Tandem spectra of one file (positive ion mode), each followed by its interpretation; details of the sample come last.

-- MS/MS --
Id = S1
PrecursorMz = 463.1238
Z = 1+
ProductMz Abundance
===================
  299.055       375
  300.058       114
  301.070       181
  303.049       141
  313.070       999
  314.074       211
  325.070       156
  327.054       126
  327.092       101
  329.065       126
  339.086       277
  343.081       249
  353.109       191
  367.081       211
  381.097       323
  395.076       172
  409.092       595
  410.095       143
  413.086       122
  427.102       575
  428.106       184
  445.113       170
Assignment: Fragments: 409.092 C22H17O8+, 313.070 C17H13O6+. Composition C22H23O11+; not identified further. Retention 3.1 min.

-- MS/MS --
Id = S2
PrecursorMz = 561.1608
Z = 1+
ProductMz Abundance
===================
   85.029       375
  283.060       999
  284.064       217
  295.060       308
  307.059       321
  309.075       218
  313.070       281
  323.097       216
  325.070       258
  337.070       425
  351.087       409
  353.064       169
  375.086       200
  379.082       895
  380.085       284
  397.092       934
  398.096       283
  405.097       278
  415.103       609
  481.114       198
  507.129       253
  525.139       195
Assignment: Fragments: 397.092 C21H17O8+, 283.060 C16H11O5+. Composition C27H29O13+; not identified further. Class: Flavonoids. Retention 3.1 min.

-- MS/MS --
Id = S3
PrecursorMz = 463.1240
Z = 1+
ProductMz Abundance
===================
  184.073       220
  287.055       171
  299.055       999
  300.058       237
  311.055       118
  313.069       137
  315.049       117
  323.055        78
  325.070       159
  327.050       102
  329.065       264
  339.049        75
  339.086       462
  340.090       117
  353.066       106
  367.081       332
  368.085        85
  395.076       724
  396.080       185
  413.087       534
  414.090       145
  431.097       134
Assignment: Fragment formulas: 413.087 C21H17O9+, 395.076 C21H15O8+, 339.086 C19H15O6+, 299.055 C16H11O6+. Composition C22H23O11+; not identified further. Retention 3.2 min.

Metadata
Species: Zea mays with Bacillus subtilis
Mass spectrometer: Q-Exactive
Preparation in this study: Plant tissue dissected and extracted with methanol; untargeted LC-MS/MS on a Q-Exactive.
Extract: methanol
Treatment: Bacillus subtilis inoculation
Material: corn plant tissue
Data set: Corn-Bacillus Interaction V
